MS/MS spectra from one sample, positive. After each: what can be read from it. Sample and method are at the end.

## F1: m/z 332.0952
149.060:20 211.058:13[C8H12NaO5+] 226.068:23[C8H13NNaO5+] 228.085:17 244.079:15 252.085:13[C10H15NNaO5+ (CH4O4 lost)] 272.075:21[C9H15NNaO7+ (C2H4O2 lost)] 296.074:26 314.085:100[C11H17NNaO8+ (H2O lost)] 332.095:40[precursor]
Best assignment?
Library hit: N-acetylneuraminate; C11H19NO9; [M+Na]+; CC(=O)NC1C(O)CC(O)(C(=O)O)OC1C(O)C(O)CO. RT = 0.3 min

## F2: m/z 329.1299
105.034:23 137.061:48 149.061:100 163.079:10[C7H12FO3+] 185.052:8[C11H6FN2+] 203.062:26[C11H8FN2O+] 229.077:15 247.087:25 283.124:17[C17H16FN2O+ (CH2O2 lost)] 301.136:34[C17H18FN2O2+ (CO lost)]
Which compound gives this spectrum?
Best formula C18H17FN2O3 as [M+H]+; not identified further. RT = 3.4 min

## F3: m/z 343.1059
105.035:100[C7H5O+] 106.039:6 140.048:5 149.063:4 163.077:86[C10H11O2+] 164.081:6 181.051:24[C9H9O4+] 182.055:4 197.011:4 267.055:5
Which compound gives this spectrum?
Composition C15H19O9+; not identified further. (p = 0.95). RT = 3.7 min

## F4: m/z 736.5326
154.088:21[C8H12NO2+] 172.099:16[C8H14NO3+] 184.076:90[C12H10NO+] 185.078:8 190.111:12 538.454:21 556.466:100 557.469:35 574.477:23 734.587:8
What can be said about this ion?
ether phosphatidylcholine; PC O-34:6; C42H74NO7P; [M+H]+. RT = 8.3 min

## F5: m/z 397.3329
81.071:4[C6H9+] 83.089:5 95.089:4 133.103:5[C10H13+] 135.118:6[C10H15+] 145.102:4[C11H13+] 159.117:9[C12H15+] 161.134:4[C12H17+] 379.324:5[C24H43O3+ (H2O lost)] 397.333:100[precursor]
What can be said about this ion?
Tentative composition C24H45O4+. (p = 0.81). RT = 8.9 min

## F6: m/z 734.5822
184.075:100[C12H10NO+] 264.272:11[C18H34N+] 282.281:38[C18H36NO+] 300.293:19[C18H38NO2+] 536.509:15[C34H66NO3+] 554.520:78[C34H68NO4+] 555.523:26 572.532:38 573.533:13 734.575:11[precursor]
Which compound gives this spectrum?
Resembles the [M+H]+ spectrum of HexCer 36:0;O4 (m/z 762.6090); the precursor differs by -C2H4. Likely C40H79NO10, observed as [M+H]+. Treat the relationship as a lead only. RT = 9.4 min

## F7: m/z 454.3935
154.124:8[C9H16NO+] 155.108:19[C9H15O2+] 180.140:7[C11H18NO+] 196.135:30[C11H18NO2+] 406.370:21[C26H48NO2+ (CH4O2 lost)] 407.378:7 418.372:14[C27H48NO2+ (2 H2O lost)] 436.382:100[C27H50NO3+ (H2O lost)] 437.384:30 452.523:8
What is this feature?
Composition C27H52NO4+; not identified further. (p = 1.00). RT = 9.4 min

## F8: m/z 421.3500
121.102:12[C9H13+] 133.102:11[C10H13+] 159.119:13[C12H15+] 173.134:40[C13H17+] 174.140:9 175.149:20[C13H19+] 180.991:13 217.160:100[C15H21O+] 218.163:19 421.352:9[precursor]
Annotation?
Composition C30H45O+; not identified further. (p = 0.98). RT = 9.6 min

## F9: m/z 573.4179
317.174:100[C17H26NaO4+] 318.177:21 319.182:3 571.402:3 573.417:29[precursor]
What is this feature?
C33H58NaO6+; most likely C33H58O6 as [M+Na]+. No structure assigned. (p = 0.91). RT = 9.6 min

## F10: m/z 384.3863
83.087:82[C6H11+] 95.087:49[C7H11+] 97.102:93[C7H13+] 100.076:50[C5H10NO+] 107.086:52[C8H11+] 111.118:57[C8H15+] 114.092:58[C6H12NO+] 135.117:71[C10H15+] 366.376:100[C24H48NO+ (H2O lost)] 384.387:76[precursor]
Annotation?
Composition C24H50NO2+; not identified further. Class: Fatty Acyls. (p = 1.00). RT = 9.8 min

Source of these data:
Sample origin: Homo sapiens
Instrument: maXis
Study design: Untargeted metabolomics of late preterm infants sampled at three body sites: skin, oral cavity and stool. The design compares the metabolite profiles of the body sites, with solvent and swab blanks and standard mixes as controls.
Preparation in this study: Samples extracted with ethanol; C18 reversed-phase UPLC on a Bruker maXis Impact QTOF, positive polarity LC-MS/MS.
Clinical group: healthy late preterm infant
Method: C18 RP-UPLC maXis Impact positive mode
Material: feces
Accession: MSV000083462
